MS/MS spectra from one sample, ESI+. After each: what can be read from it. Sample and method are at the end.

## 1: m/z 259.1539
[55.0545,274] [C4H7+] [57.0337,128] [C3H5O+] [67.0543,125] [C5H7+] [69.0336,71] [C4H5O+] [69.0699,78] [C5H9+] [79.0542,103] [C6H7+] [81.0698,146] [C6H9+] [83.0854,145] [C6H11+] [95.0854,102] [C7H11+] [97.1011,628] [C7H13+] [107.0855,176] [C8H11+] [121.1011,50] [125.0960,999] [C8H13O+] [143.1065,865] [C8H15O2+] [145.1009,51] [C11H13+] [156.0806,123] [187.1481,93] [198.0911,227] [200.0705,233] [203.1273,98] [C10H19O4+ (loss of C3H4O)] [214.0863,76] [216.1017,223] [218.0811,159] [219.1742,51] [231.0651,129] [242.0809,68] [242.1173,109] [259.1528,480] [C13H23O5+ (precursor)]
Result: Composition C13H23O5+; not identified further. Confidence 1.00. It comes off at 3.9 min.

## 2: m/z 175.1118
[55.0545,14] [C4H7+] [69.0699,29] [C5H9+] [81.0698,35] [C6H9+ (loss of C6H6O)] [83.0854,14] [C6H11+ (loss of C6H4O)] [86.0963,18] [88.0215,15] [91.0541,46] [C7H7+ (loss of C5H8O)] [93.0698,19] [C7H9+ (loss of C5H6O)] [95.0855,28] [C7H11+ (loss of C5H4O)] [105.0698,167] [C8H9+ (loss of C4H6O)] [107.0854,22] [C8H11+ (loss of C4H4O)] [119.0854,239] [C9H11+ (loss of C3H4O)] [121.0646,27] [C8H9O+ (loss of C4H6)] [129.0697,40] [C10H9+ (loss of C2H6O)] [130.0649,22] [131.0855,23] [C10H11+ (loss of C2H4O)] [133.0647,64] [C9H9O+ (loss of C3H6)] [133.1010,235] [C10H13+ (loss of C2H2O)] [135.0802,17] [C9H11O+ (loss of C3H4)] [142.0776,16] [143.0857,14] [C11H11+ (loss of CH4O)] [145.1008,23] [C11H13+ (loss of CH2O)] [146.0601,19] [147.0804,51] [C10H11O+ (loss of C2H4)] [147.1166,94] [C11H15+ (loss of CO)] [157.1010,67] [C12H13+ (loss of H2O)] [160.0880,78] [C11H12O+•] [175.1116,999] [C12H15O+ (precursor)]
Result: Composition C12H15O+; not identified further. Confidence 1.00. It comes off at 3.9 min.

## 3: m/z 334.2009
[79.0542,36] [81.0699,88] [C6H9+] [83.0491,43] [C5H7O+] [93.0698,46] [C7H9+] [95.0855,53] [C7H11+] [100.0756,999] [C5H10NO+] [105.0698,38] [107.0854,35] [109.0648,35] [119.0854,41] [C9H11+] [121.1011,40] [126.0912,44] [C7H12NO+] [133.1010,35] [147.1167,39] [152.0705,289] [C8H10NO2+] [157.1010,87] [C12H13+] [163.0727,53] [170.0810,185] [C8H12NO3+] [171.1166,67] [C13H15+] [175.1116,35] [189.1273,103] [C13H17O+] [198.0759,35] [199.1116,37] [217.1222,117] [C14H17O2+] [235.1327,57] [C14H19O3+ (loss of C5H9NO)] [316.1901,98] [C19H26NO3+ (loss of H2O)] [317.0776,37] [334.2011,326] [C19H28NO4+ (precursor)]
Result: Composition C19H28NO4+; not identified further. Confidence 1.00. It comes off at 3.9 min.

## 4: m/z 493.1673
[81.0698,12] [C6H9+] [85.0648,10] [C5H9O+] [93.0697,8] [107.0490,8] [111.0051,43] [C3H4NaO3+] [131.0855,13] [C10H11+] [135.0440,17] [C8H7O2+] [159.0804,15] [C11H11O+] [169.0468,32] [C6H10NaO4+] [177.0907,65] [C11H13O2+] [178.0941,11] [219.0988,52] [C11H16NaO3+] [227.0521,13] [C8H12NaO6+] [245.0629,91] [C8H14NaO7+] [245.1144,27] [C13H18NaO3+] [271.0951,19] [281.1010,9] [C14H17O6+] [288.0963,28] [C14H17NaO5+•] [289.1042,219] [C14H18NaO5+] [290.1078,18] [405.1505,11] [C19H26NaO8+ (loss of C3H4O3)] [421.2347,12] [439.2454,14] [456.2439,9] [457.2566,24] [465.1716,9] [C21H30NaO10+ (loss of CO)] [475.2687,22] [493.1673,999] [C22H30NaO11+ (precursor)]
Result: Ion C22H30NaO11+, likely [M+Na]+ of C22H30O11; structure open. Confidence 0.98. It comes off at 3.9 min.

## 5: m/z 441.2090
[67.0543,17] [C5H7+] [85.0647,75] [C5H9O+] [95.0491,11] [C6H7O+] [95.0853,9] [C7H11+] [113.0595,46] [C6H9O2+] [123.0803,13] [C8H11O+] [137.0595,11] [C8H9O2+] [143.0854,30] [C11H11+] [145.1009,9] [C11H13+] [187.0750,8] [C12H11O2+] [189.0906,13] [C12H13O2+] [209.1286,14] [235.1481,10] [C18H19+] [261.1458,24] [C14H22NaO3+] [263.1428,26] [279.1562,140] [C14H24NaO4+] [280.1600,14] [281.1532,87] [C19H21O2+] [282.1569,9] [293.1892,14] [309.1844,13] [311.2000,18] [337.1576,8] [365.2097,9] [383.2204,10] [405.2410,26] [423.2516,36] [441.2079,999] [C20H34NaO9+ (precursor)]
Result: Ion C20H34NaO9+, likely [M+Na]+ of C20H34O9; structure open. Confidence 0.99. It comes off at 3.9 min.

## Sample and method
Sample origin: Alternaria
MS platform: Q Exactive
Study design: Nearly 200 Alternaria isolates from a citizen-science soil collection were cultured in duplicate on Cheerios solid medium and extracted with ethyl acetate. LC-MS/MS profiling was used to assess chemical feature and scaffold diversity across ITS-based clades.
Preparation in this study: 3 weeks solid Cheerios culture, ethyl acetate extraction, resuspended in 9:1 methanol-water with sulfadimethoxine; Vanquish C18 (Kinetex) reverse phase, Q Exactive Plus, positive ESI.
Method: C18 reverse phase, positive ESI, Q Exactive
Time: 3 weeks
Material: fungal culture extract
Extract: ethyl acetate
Study: Chemical and Genetic Fungal Diversity
